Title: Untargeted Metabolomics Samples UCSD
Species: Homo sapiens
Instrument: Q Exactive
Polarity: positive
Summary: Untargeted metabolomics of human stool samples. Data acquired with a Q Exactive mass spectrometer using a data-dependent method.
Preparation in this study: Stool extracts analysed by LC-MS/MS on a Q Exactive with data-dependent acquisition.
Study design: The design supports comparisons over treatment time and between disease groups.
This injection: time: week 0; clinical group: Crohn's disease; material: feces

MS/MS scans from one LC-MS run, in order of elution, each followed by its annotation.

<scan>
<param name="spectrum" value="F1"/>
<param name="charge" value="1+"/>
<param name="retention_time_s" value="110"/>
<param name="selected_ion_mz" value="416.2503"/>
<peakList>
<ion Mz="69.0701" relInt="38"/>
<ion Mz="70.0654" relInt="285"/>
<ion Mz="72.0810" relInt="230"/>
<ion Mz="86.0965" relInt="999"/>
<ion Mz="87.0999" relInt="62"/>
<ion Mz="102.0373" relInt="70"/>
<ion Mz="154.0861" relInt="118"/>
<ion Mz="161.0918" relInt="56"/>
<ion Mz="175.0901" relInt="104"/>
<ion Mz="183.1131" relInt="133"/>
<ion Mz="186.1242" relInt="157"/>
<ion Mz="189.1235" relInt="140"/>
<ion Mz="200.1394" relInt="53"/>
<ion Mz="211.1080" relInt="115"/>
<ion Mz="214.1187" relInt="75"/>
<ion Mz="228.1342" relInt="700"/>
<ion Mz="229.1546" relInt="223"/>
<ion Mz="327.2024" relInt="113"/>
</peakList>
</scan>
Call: Fragments: 228.1342 C10H18N3O3+, 86.0965 C5H12N+, 70.0654 C4H8N+. C18H34N5O6+; most likely C18H33N5O6 as [M+H]+. No structure assigned. Class: Polypeptides.
Possible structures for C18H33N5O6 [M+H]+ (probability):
  0.17 CCC(C)C(N)C(=O)NC(CC(N)=O)C(=O)NC(C(=O)NC(C)C(=O)O)C(C)C (in silico)
  0.83 none of these

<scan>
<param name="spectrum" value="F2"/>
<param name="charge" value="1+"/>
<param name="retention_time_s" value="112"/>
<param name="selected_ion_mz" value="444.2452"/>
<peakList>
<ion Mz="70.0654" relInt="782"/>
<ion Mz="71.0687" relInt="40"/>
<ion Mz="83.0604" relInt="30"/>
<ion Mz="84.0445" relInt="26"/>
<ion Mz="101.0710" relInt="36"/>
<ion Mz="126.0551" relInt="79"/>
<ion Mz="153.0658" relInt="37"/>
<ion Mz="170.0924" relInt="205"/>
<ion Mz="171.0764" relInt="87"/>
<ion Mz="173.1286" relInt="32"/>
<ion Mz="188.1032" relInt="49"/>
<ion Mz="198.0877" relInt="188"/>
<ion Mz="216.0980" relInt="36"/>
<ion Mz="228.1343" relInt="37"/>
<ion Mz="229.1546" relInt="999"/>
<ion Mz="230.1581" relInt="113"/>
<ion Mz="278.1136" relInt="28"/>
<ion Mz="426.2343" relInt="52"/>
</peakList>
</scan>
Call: Main product ions: 229.1546 C11H21N2O3+, 198.0877 C8H12N3O3+, 171.0764 C7H11N2O3+, 170.0924 C7H12N3O2+, 126.0551 C6H8NO2+, 70.0654 C4H8N+. C19H34N5O7+; most likely C19H33N5O7 as [M+H]+. No structure assigned. Class: Polypeptides.

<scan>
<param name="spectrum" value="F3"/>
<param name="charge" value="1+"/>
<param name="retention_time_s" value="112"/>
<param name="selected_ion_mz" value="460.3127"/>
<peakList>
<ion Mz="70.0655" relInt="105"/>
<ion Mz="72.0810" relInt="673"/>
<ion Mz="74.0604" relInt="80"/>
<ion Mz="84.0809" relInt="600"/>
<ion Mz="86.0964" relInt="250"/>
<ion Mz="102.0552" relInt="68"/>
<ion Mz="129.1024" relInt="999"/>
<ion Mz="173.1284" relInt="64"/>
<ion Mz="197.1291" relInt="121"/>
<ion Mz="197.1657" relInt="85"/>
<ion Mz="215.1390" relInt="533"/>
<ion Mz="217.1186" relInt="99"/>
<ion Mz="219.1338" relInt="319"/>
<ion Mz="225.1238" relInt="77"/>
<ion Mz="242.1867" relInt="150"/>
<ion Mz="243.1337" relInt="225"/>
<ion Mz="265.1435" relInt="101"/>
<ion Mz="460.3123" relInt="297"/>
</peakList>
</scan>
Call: Assigned ions: 129.1024 C6H13N2O+, 72.0810 C4H10N+. C21H42N5O6+; most likely C21H41N5O6 as [M+H]+. No structure assigned.
Possible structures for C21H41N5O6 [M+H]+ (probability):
  0.07 CC(C)CC(NC(=O)C(N)CCCCN)C(=O)NC(C(=O)NC(C(=O)O)C(C)O)C(C)C (in silico)
  0.04 CC(C)CC(NC(=O)C(N)CCCCN)C(=O)NC(C(=O)NC(C(=O)O)C(C)C)C(C)O (in silico)
  0.03 CCC(C)C(NC(=O)C(N)CCCCN)C(=O)NC(C(=O)NC(C(=O)O)C(C)O)C(C)C (in silico)
  0.86 none of these

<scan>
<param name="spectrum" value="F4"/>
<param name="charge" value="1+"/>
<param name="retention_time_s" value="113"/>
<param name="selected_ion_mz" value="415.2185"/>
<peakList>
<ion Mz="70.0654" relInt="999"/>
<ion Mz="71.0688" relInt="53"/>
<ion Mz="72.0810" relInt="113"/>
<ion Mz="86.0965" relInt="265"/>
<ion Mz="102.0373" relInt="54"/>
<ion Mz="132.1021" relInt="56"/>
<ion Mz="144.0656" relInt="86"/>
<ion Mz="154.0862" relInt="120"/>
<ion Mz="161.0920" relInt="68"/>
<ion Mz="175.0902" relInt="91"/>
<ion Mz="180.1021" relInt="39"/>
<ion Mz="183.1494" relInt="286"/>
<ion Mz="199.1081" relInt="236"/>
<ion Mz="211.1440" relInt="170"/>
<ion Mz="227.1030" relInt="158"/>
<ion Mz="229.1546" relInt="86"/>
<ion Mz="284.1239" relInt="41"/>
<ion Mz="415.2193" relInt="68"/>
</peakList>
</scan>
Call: Fragment formulas: 227.1030 C10H15N2O4+, 211.1440 C11H19N2O2+, 199.1081 C9H15N2O3+, 183.1494 C10H19N2O+, 86.0965 C5H12N+, 70.0654 C4H8N+. C18H31N4O7+; most likely C18H30N4O7 as [M+H]+. No structure assigned.

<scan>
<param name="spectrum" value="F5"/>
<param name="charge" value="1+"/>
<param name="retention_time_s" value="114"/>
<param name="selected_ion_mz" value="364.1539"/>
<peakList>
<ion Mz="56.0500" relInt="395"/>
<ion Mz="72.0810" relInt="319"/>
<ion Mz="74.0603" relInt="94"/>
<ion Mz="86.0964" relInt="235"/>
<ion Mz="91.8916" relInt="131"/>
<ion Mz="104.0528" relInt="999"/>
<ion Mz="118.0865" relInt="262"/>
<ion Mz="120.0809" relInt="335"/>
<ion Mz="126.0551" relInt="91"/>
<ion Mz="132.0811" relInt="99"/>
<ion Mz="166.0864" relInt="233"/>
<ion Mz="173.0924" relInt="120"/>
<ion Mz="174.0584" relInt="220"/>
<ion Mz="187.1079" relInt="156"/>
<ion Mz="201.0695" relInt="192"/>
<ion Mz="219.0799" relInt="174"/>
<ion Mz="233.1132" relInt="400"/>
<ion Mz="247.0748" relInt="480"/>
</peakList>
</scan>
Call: Peaks explained: 247.0748 C9H15N2O4S+, 104.0528 C4H10NS+. C14H26N3O6S+; most likely C14H25N3O6S as [M+H]+. No structure assigned.
Possible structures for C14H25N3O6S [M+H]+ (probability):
  0.49 Met-Asp-Val, CSCCC(N)C(=O)NC(CC(=O)O)C(=O)NC(C(=O)O)C(C)C
  0.51 none of these

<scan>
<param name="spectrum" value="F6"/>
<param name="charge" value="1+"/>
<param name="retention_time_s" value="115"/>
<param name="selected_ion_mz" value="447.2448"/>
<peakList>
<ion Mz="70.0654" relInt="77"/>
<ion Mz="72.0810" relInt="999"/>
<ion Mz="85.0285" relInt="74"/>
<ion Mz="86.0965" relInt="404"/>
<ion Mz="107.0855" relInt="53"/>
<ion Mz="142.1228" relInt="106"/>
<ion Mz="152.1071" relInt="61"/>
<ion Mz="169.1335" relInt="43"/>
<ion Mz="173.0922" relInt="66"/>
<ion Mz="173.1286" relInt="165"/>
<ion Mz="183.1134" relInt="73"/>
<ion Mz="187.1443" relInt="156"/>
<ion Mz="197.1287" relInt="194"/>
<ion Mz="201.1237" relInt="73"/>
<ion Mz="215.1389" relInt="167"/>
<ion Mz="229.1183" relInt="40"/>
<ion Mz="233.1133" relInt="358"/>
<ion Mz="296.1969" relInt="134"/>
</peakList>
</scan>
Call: Fragments: 233.1133 C9H17N2O5+, 86.0965 C5H12N+, 72.0810 C4H10N+. C19H35N4O8+; most likely C19H34N4O8 as [M+H]+. No structure assigned.
Possible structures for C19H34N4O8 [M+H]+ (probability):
  0.14 CCC(C)C(N)C(=O)NC(C(=O)NC(C(=O)NC(CC(=O)O)C(=O)O)C(C)C)C(C)O (in silico)
  0.86 none of these

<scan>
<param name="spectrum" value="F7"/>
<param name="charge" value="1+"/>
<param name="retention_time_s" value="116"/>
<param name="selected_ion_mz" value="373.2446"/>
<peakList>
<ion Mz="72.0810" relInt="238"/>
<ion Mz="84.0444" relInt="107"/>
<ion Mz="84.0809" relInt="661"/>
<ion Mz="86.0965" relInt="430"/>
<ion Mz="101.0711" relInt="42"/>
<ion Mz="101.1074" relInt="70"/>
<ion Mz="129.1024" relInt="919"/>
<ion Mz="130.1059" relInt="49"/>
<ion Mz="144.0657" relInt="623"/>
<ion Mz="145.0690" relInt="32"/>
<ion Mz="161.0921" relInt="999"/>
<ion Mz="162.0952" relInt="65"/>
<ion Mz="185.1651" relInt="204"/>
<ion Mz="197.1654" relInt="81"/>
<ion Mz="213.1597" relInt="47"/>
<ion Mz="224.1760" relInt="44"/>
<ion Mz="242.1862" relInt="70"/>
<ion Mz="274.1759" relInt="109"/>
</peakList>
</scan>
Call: Assigned ions: 161.0921 C6H13N2O3+, 129.1024 C6H13N2O+, 84.0809 C5H10N+. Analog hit: leucylvalyllysine | CC(C)CC(N)C(=O)NC(C(=O)NC(CCCCN)C(=O)O)C(C)C | [M+H]+ | delta +13.9793 | +O -H2. Formula C17H32N4O5, [M+H]+. The formula is firmer than the structure.

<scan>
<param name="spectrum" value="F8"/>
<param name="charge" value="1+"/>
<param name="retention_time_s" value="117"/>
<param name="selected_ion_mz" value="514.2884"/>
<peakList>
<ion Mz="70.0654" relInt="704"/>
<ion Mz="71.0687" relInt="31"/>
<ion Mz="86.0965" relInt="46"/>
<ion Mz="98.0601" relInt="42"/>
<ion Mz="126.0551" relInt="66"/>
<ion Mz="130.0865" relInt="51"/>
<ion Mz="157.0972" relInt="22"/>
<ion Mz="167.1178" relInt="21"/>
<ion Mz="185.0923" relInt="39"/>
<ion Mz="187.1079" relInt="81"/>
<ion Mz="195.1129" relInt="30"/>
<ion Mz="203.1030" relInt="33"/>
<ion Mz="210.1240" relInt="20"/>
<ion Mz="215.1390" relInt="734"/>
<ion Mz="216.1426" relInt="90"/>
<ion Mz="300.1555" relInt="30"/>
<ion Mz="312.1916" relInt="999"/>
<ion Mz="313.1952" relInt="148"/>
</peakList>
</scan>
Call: Fragment formulas: 312.1916 C15H26N3O4+, 215.1390 C10H19N2O3+, 70.0654 C4H8N+. C23H40N5O8+; most likely C23H39N5O8 as [M+H]+. No structure assigned.
Possible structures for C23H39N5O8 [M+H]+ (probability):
  0.22 CC(C)C(NC(=O)C1CCCN1C(=O)C1CCCN1C(=O)C(NC(=O)C(N)C(C)O)C(C)O)C(=O)O (in silico)
  0.78 none of these

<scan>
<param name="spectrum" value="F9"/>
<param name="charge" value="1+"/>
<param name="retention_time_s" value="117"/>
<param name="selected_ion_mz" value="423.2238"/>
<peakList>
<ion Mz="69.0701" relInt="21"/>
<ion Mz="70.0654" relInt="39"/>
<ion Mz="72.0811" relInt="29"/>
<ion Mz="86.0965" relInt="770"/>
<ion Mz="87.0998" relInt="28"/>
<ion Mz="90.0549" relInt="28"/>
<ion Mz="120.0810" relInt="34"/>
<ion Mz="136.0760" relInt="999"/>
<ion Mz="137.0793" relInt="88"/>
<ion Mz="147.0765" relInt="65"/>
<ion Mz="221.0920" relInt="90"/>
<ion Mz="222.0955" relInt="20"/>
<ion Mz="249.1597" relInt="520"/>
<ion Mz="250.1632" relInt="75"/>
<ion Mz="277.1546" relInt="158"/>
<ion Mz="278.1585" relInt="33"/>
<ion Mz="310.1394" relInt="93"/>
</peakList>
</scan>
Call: Assigned ions: 277.1546 C15H21N2O3+, 249.1597 C14H21N2O2+, 136.0760 C8H10NO+, 86.0965 C5H12N+. C20H31N4O6+; most likely C20H30N4O6 as [M+H]+. No structure assigned.

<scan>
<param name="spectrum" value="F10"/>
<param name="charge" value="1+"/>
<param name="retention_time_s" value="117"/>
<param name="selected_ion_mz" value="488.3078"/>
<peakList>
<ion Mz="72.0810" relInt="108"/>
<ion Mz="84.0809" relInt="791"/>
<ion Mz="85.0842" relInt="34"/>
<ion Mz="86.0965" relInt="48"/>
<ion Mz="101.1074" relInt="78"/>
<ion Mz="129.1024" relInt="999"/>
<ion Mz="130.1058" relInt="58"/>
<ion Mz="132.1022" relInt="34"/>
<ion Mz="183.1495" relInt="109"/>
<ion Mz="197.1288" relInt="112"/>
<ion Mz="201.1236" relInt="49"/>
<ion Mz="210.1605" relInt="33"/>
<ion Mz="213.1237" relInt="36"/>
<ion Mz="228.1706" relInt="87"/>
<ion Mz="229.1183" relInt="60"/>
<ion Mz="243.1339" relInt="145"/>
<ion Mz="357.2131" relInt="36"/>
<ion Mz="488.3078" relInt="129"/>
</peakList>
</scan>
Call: Main product ions: 243.1339 C11H19N2O4+, 129.1024 C6H13N2O+, 84.0809 C5H10N+. C22H42N5O7+; most likely C22H41N5O7 as [M+H]+. No structure assigned.

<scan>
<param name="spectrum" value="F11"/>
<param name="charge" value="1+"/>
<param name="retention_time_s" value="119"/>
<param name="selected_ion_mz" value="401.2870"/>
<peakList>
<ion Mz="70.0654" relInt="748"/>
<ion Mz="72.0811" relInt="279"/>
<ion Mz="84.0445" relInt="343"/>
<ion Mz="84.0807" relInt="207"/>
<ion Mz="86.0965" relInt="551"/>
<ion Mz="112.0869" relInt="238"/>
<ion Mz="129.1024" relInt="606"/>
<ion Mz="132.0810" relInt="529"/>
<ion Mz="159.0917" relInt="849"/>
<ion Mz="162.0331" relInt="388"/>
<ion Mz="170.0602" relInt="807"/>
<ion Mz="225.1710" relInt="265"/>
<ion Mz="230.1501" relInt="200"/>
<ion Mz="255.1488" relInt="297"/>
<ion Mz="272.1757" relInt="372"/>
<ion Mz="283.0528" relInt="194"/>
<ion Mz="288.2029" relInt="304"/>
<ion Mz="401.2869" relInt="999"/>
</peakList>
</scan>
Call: Peaks explained: 170.0602 C11H8NO+, 159.0917 C10H11N2+, 70.0654 C4H8N+. C18H37N6O4+; most likely C18H36N6O4 as [M+H]+. No structure assigned.

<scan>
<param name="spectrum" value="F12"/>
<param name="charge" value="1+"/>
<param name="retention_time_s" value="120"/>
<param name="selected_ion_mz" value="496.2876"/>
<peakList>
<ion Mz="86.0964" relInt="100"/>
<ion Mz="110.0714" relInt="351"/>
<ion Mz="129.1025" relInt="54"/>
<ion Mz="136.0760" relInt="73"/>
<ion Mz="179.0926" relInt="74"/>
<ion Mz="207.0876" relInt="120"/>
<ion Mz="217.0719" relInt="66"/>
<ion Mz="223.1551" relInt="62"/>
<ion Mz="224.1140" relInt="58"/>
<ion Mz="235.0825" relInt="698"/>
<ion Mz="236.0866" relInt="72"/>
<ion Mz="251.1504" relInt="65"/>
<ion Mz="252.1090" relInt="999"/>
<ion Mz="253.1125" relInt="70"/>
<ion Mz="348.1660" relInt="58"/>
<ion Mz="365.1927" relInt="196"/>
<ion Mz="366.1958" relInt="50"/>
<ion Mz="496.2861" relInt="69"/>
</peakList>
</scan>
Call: Peaks explained: 252.1090 C10H14N5O3+, 235.0825 C10H11N4O3+, 110.0714 C5H8N3+. C22H38N7O6+; most likely C22H37N7O6 as [M+H]+. No structure assigned. Class: Polypeptides.
